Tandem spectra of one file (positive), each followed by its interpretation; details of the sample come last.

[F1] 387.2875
S, > 40 %: 119.0838 [C9H11+], 145.0994 [C11H13+], 157.1002 [C12H13+], 159.1159 [C12H15+], 171.1151 [C13H15+], 183.1151 [C14H15+], 185.1312 [C14H17+], 199.1458 [C15H19+ loss of C10H20O3], 213.1611 [C16H21+ loss of C9H18O3], 227.1776 [C17H23+ loss of C8H16O3], 239.1776 [C18H23+ loss of C7H16O3], 254.2015 [C19H26+•], 369.2768 [C25H37O2+ loss of H2O] | M, 10–40 %: 81.0677, 93.0668, 95.0844 [C7H11+], 105.0683 [C8H9+], 107.0849 [C8H11+], 115.0738 [C6H11O2+], 131.0848 [C10H11+], 133.1010, 143.0839 [C11H11+], 146.1061, 147.1153 [C11H15+], 161.1306 [C12H17+], 169.0991 [C13H13+], 173.1315 [C13H17+], 186.1339, 187.1458 [C14H19+], 197.1314 [C15H17+ loss of C10H22O3], 201.1607 [C15H21+ loss of C10H18O3], 209.1316 [C16H17+ loss of C9H22O3], 211.1475, 215.1769 [C16H23+ loss of C9H16O3], 227.1384, 241.1932 [C18H25+ loss of C7H14O3]
Composition C25H39O3+; not identified further. Likely class: Steroids and steroid derivatives. Possibly formed in the source. Retention 370 s.

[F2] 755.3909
S, > 40 %: 212.1019, 229.1530 [C11H21N2O3+], 440.2505 [C25H34N3O4+] | M, 10–40 %: 183.1506, 184.1067 [C8H14N3O2+], 200.1359, 226.1159 [C10H16N3O3+], 230.1568, 355.1597, 441.2575, 472.2337 | W, ≤ 10 %: 115.0830, 189.0886 [C12H13O2+], 195.0763, 211.1755, 213.0994 [C13H13N2O+], 228.1357 [C15H18NO+], 244.1251, 309.1465, 310.1452, 316.1491, 326.1780, 343.1940, 377.2289, 396.2253, 414.1548, 423.2264, 455.2177, 456.2145, 473.2511, 510.2036 [C23H32N3O10+], 527.2438, 528.2403 [C25H38NO11+], 624.2863, 738.3751, 755.3917 [C33H55N8O12+ precursor]
C33H55N8O12+; most likely C33H54N8O12 as [M+H]+. No structure assigned. Retention 213 s.

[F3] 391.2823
S, > 40 %: 145.0997 [C11H13+], 147.1152 [C11H15+], 159.1147 [C12H15+], 213.1616 [C16H21+ loss of C8H18O4], 355.2591 [C24H35O2+ loss of 2 H2O] | M, 10–40 %: 91.0536 [C7H7+], 93.0694 [C7H9+], 95.0854 [C7H11+], 105.0685 [C8H9+], 107.0847 [C8H11+], 109.1002 [C8H13+], 119.0844 [C9H11+], 121.1010 [C9H13+], 131.0834 [C10H11+], 133.0990 [C10H13+], 143.0833 [C11H11+], 157.0986 [C12H13+], 161.1317 [C12H17+], 171.1150 [C13H15+], 173.1318 [C13H17+], 175.1465 [C13H19+], 183.1151 [C14H15+], 185.1285, 187.1467 [C14H19+], 199.1454 [C15H19+ loss of C9H20O4], 201.1616 [C15H21+ loss of C9H18O4], 211.1454 [C16H19+ loss of C8H20O4], 214.1664, 215.1770 [C16H23+ loss of C8H16O4], 241.1922 [C18H25+ loss of C6H14O4], 245.1509 [C16H21O2+ loss of C8H18O2], 247.1676 [C16H23O2+ loss of C8H16O2], 259.1649 [C17H23O2+ loss of C7H16O2], 261.1815 [C17H25O2+ loss of C7H14O2], 273.1803 [C18H25O2+ loss of C6H14O2], 356.2618
C24H39O4+; most likely C24H38O4 as [M+H]+. No structure assigned. Likely class: Steroids and steroid derivatives. Retention 327 s.
Structure candidates, most likely first: CC(CCC(=O)O)C1CCC2C3CC(=O)C4CC(O)CCC4(C)C3CCC12C as [M+H]+: 0.16; 3beta,7beta-Dihydroxychol-5-en-24-oic Acid, CC(CCC(=O)O)C1CCC2C3C(O)C=C4CC(O)CCC4(C)C3CCC12C as [M+H]+: 0.06; Muricholic acid, CC(CCC(=O)O)C1CCC2C3C(O)C(O)C4CC(O)CCC4(C)C3CCC12C as [M+H-H2O]+: 0.04; 12alpha-hydroxy-3-oxo-5beta-cholan-24-oate, CC(CCC(=O)O)C1CCC2C3CCC4CC(=O)CCC4(C)C3CC(O)C12C as [M+H]+: 0.04; other: 0.70

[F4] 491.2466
S, > 40 %: 263.1368 [C14H19N2O3+] | M, 10–40 %: 201.1214 [C9H17N2O3+], 264.1405, 279.1296 [C14H19N2O4+] | W, ≤ 10 %: 229.1166 [C10H17N2O4+]
C24H35N4O7+; most likely C24H34N4O7 as [M+H]+. No structure assigned. Retention 203 s.
Structure candidates for C24H34N4O7 [M+H]+, most likely first: CCC(C)C(NC(=O)C(N)CC(=O)O)C(=O)N1CCCC1C(=O)NC(Cc1ccccc1)C(=O)O: 0.20; CC(C)C(NC(=O)C(N)CCC(=O)O)C(=O)N1CCCC1C(=O)NC(Cc1ccccc1)C(=O)O (in silico): 0.08; other: 0.72

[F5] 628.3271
S, > 40 %: 284.1213, 415.2147 [C18H31N4O7+] | M, 10–40 %: 155.0798 [C7H11N2O2+], 186.1224 [C8H16N3O2+], 187.0661, 214.1168 [C9H16N3O3+], 243.1315, 261.1456 [C16H21O3+], 285.1268, 397.2003, 416.2155 | W, ≤ 10 %: 102.0516, 127.0839, 129.1019 [C6H13N2O+], 141.1005 [C7H13N2O+], 156.0822, 187.1241, 197.1272 [C10H17N2O2+], 198.1229, 201.1182, 240.1355 [C16H18NO+], 241.0774, 247.1251, 257.1307, 270.1386 [C7H20N5O6+], 302.1303 [C12H20N3O6+], 318.1627, 369.2224, 417.2248
C27H46N7O10+; most likely C27H45N7O10 as [M+H]+. No structure assigned. Retention 195 s.
Structure candidates for C27H45N7O10 [M+H]+, most likely first: CCC(C)C(NC(=O)C(CCC(=O)O)NC(=O)CNC(=O)C1CCCN1C(=O)C(NC(=O)C(N)CC(N)=O)C(C)C)C(=O)O (in silico): 0.08; CC(C)CC(NC(=O)C(CCC(=O)O)NC(=O)CNC(=O)C1CCCN1C(=O)C(NC(=O)C(N)CC(N)=O)C(C)C)C(=O)O (in silico): 0.03; other: 0.89

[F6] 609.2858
S, > 40 %: 147.0739 [C5H11N2O3+], 193.0957 [C10H13N2O2+], 221.0894 [C11H13N2O3+], 258.1053 [C10H16N3O5+] | M, 10–40 %: 86.0597 [C4H8NO+], 86.0938, 120.0623, 120.0823, 129.0654 [C5H9N2O2+], 130.0465, 136.0719, 170.1129, 194.1005, 215.1366 [C10H19N2O3+], 223.0673, 227.0622, 241.0800, 243.1314, 244.1336, 244.1638 [C11H22N3O3+], 276.1163 [C10H18N3O6+], 277.1181, 334.1761 [C22H24NO2+], 339.2056, 371.1854, 389.1932, 406.2110, 442.2238 [C19H32N5O7+ loss of C8H9NO3] | W, ≤ 10 %: 129.1036, 235.1180, 261.0872, 311.1675, 316.1195 [C10H22NO10+], 328.1087, 335.1852, 498.1867
C27H41N6O10+; most likely C27H40N6O10 as [M+H]+. No structure assigned. Likely class: Polypeptides. Retention 184 s.
Structure candidates for C27H40N6O10 [M+H]+, most likely first: CC(C)CC(NC(=O)C(Cc1ccc(O)cc1)NC(=O)CN)C(=O)NC(CCC(=O)O)C(=O)NC(CCC(N)=O)C(=O)O (in silico): 0.13; other: 0.87

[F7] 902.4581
S, > 40 %: 440.2462 | M, 10–40 %: 212.1015 [C9H14N3O3+], 229.1514 [C11H21N2O3+], 350.1326, 441.2498, 674.3143, 902.4610 [C42H64N9O13+ precursor] | W, ≤ 10 %: 184.1055 [C8H14N3O2+], 230.1616 [C14H20N3+], 435.2171, 442.2555, 463.2157
C42H64N9O13+; most likely C42H63N9O13 as [M+H]+. No structure assigned. Likely class: Peptidomimetics. Retention 231 s.
Structure candidates for C42H63N9O13 [M+H]+, most likely first: CCC(C)C(NC(=O)C1CCCN1C(=O)C(CC(N)=O)NC(=O)C1CCCN1C(=O)C(NC(=O)C(CC(=O)O)NC(=O)C(CO)NC(=O)C(N)Cc1ccccc1)C(C)CC)C(=O)O: 0.28; other: 0.72

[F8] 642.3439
S, > 40 %: 226.1165 [C10H16N3O3+], 355.1596, 472.2369 | M, 10–40 %: 198.1213 [C9H16N3O2+], 227.1189, 244.1266, 473.2415 | W, ≤ 10 %: 115.0858 [C5H11N2O+], 143.1170 [C7H15N2O+], 173.1285, 229.1186, 229.1534 [C11H21N2O3+], 241.0794, 258.1080, 285.1953, 315.0845, 338.1364, 356.1611, 357.1724, 358.1763, 373.1625, 375.1850, 454.2310 [C25H32N3O5+ loss of C3H16N4O5], 455.2072, 497.2635
C28H48N7O10+; most likely C28H47N7O10 as [M+H]+. No structure assigned. Likely class: Polypeptides. Retention 200 s.
Structure candidates for C28H47N7O10 [M+H]+, most likely first: CCC(C)C(NC(=O)CN)C(=O)N1CCCC1C(=O)NC(CCC(N)=O)C(=O)NC(CCC(=O)O)C(=O)NC(C(=O)O)C(C)C (in silico): 0.10; other: 0.90

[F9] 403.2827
S, > 40 %: 95.0834 [C7H11+], 133.0993 [C10H13+], 143.0838 [C11H11+], 145.0995 [C11H13+], 157.0976, 169.0979, 171.1136, 183.1146 [C14H15+], 185.1283, 195.1156 [C15H15+], 197.1294 [C15H17+], 199.1459 [C15H19+], 209.1308 [C16H17+ loss of C9H22O4], 225.1611 [C17H21+ loss of C8H18O4], 227.1407 [C16H19O+ loss of C9H20O3], 235.1451, 239.1741, 241.1587, 253.1590, 317.2234 [C24H29+ loss of CH10O4], 335.2342 [C24H31O+ loss of CH8O3] | M, 10–40 %: 105.0692 [C8H9+], 119.0854 [C9H11+], 131.0865, 135.1140, 159.1139, 173.1301 [C13H17+], 175.1089 [C12H15O+], 185.0914, 210.1343, 211.1488, 229.1544, 237.1617, 311.2003, 353.2477, 367.2626
Composition C25H39O4+; not identified further. Likely class: Steroids and steroid derivatives. Retention 350 s.
Structure candidates, most likely first: COC(=O)CCC(C)C1CCC2C3C(=O)CC4CC(O)CCC4(C)C3CC(O)C12C as [M+H-H2O]+: 0.18; COC(=O)CCC(C)C1CC(O)C2C3C(O)CC4CC(O)CCC4(C)C3CC(O)C12C as [M+H-2H2O]+: 0.06; other: 0.76

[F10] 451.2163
S, > 40 %: 120.0792 [C8H10N+], 201.1207 [C9H17N2O3+] | M, 10–40 %: 102.0533 [C4H8NO2+], 156.1008 [C8H14NO2+], 183.1123, 223.1047 [C11H15N2O3+] | W, ≤ 10 %: 84.0428 [C4H6NO+], 103.0564, 110.0708 [C5H8N3+], 121.0824, 202.1203 [C13H16NO+], 226.1181, 229.1147 [C10H17N2O4+], 249.0962 [C11H13N4O3+], 266.1247, 288.1009, 305.1324 [C12H21N2O7+ loss of C9H10N2], 323.1450
C21H31N4O7+; most likely C21H30N4O7 as [M+H]+. No structure assigned. Likely class: Polypeptides. Retention 188 s.
Structure candidates for C21H30N4O7 [M+H]+, most likely first: CC(C)C(NC(=O)C(N)CCC(=O)O)C(=O)NC(Cc1ccccc1)C(=O)NCC(=O)O (in silico): 0.23; other: 0.77

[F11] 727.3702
S, > 40 %: 279.1307 | M, 10–40 %: 280.1346, 539.2448 | W, ≤ 10 %: 120.0772, 183.1458, 185.1241, 211.1440 [C8H20FN2O3+], 229.1498, 233.1257, 261.1178, 540.2534
Formula only (level 4): C39H47FN8O5, [M+H]+. Retention 266 s.

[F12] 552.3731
S, > 40 %: 229.1530 [C11H21N2O3+] | M, 10–40 %: 183.1470 [C10H19N2O+], 211.1436, 230.1563 | W, ≤ 10 %: 116.0186, 188.0713, 212.1395, 217.1292, 281.1282 [C22H17+], 307.1560 [C11H23N4O6+], 324.2291, 325.2336 [C19H33O4+], 552.3774
C28H50N5O6+; most likely C28H49N5O6 as [M+H]+. No structure assigned. Retention 252 s.
Structure candidates for C28H49N5O6 [M+H]+, most likely first: CC(C)CC(N)C(=O)N1CCCC1C(=O)NC(CC(C)C)C(=O)N1CCCC1C(=O)NC(CC(C)C)C(=O)O: 0.17; CCC(C)C(N)C(=O)N1CCCC1C(=O)NC(C(=O)N1CCCC1C(=O)NC(C(=O)O)C(C)CC)C(C)CC (in silico): 0.16; other: 0.67

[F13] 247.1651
S, > 40 %: 124.0858 [C6H10N3+ loss of C6H9N3] | M, 10–40 %: 107.0595 [C6H7N2+ loss of C6H12N4], 148.0864 [C8H10N3+ loss of C4H9N3] | W, ≤ 10 %: 83.0613, 125.0883, 165.1118 [C8H13N4+ loss of C4H6N2]
Best ion formula, uncertain: C12H19N6+. Retention 795 s.

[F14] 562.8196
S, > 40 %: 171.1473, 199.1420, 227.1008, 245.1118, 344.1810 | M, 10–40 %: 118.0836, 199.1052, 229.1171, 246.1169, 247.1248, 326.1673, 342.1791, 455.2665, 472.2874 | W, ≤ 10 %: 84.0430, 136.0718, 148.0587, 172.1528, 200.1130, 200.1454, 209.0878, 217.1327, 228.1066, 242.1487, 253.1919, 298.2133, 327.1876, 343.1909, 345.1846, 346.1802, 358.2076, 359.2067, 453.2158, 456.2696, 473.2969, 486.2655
Unassigned. Retention 255 s.

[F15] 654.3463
S, > 40 %: 229.1541 [C14H19N3+•], 231.0970 [C12H13N3O2+•] | M, 10–40 %: 203.1018 [C8H15N2O4+], 230.1121 [C9H16N3O4+], 230.1539, 327.1312 [C18H19N2O4+] | W, ≤ 10 %: 136.0745 [C8H10NO+], 231.1559, 232.0997, 233.0978, 244.1279, 263.1363 [C14H19N2O3+], 299.1357 [C17H19N2O3+], 328.1379, 328.2187 [C16H30N3O4+], 329.2216 [C25H29+], 391.2282, 426.2051 [C21H32NO8+], 427.2166
C34H48N5O8+; most likely C34H47N5O8 as [M+H]+. No structure assigned. Likely class: Carboxylic acids and derivatives. Retention 236 s.
Structure candidates for C34H47N5O8 [M+H]+, most likely first: CC(C)CC(NC(=O)C1CCCN1C(=O)C(NC(=O)C(Cc1ccc(O)cc1)NC(=O)C(N)Cc1ccc(O)cc1)C(C)C)C(=O)O: 0.30; CCC(C)C(NC(=O)C1CCCN1C(=O)C(NC(=O)C(Cc1ccc(O)cc1)NC(=O)C(N)Cc1ccc(O)cc1)C(C)C)C(=O)O (in silico): 0.10; other: 0.60

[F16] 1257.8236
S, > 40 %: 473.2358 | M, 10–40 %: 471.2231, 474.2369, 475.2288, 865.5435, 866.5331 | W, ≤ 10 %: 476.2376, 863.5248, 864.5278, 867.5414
No annotation. Retention 380 s.

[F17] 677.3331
S, > 40 %: 244.1280 | M, 10–40 %: 187.1063 [C8H15N2O3+], 187.1427 [C9H19N2O2+], 215.1388 [C13H17N3+•], 217.0808, 245.1298, 247.1276, 261.1234, 316.1472 [C13H22N3O6+], 431.2150 | W, ≤ 10 %: 129.1033, 147.0744 [C5H11N2O3+], 188.1483, 215.0981, 233.1264 [C13H17N2O2+], 268.1648, 269.1755, 288.1548, 316.1852, 330.1633 [C14H24N3O6+], 413.2035, 417.2024, 432.2216, 463.2033, 502.2890, 504.2470, 505.2487, 512.2688, 530.2839 [C21H44N3O12+ loss of C7H5N3O], 677.3299 [C28H49N6O13+ precursor]
C28H49N6O13+; most likely C28H48N6O13 as [M+H]+. No structure assigned. Likely class: Carboxylic acids and derivatives. Retention 184 s.

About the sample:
Source: Mus musculus
Mass spectrometer: maXis
Study design: Fecal cultures were incubated with microbially conjugated bile acids (amino acid conjugates of Gly, Ile, Leu, Phe, Tyr) at three concentrations. Blanks, extraction blanks, no-sample wells and unexposed fecal samples serve as controls.
Preparation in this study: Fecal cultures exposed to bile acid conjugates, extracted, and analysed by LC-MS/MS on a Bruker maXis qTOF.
Dose: 25 uM
Material: fecal culture
Treatment: Gly-conjugated bile acid
Method: LC-MS maXis
Data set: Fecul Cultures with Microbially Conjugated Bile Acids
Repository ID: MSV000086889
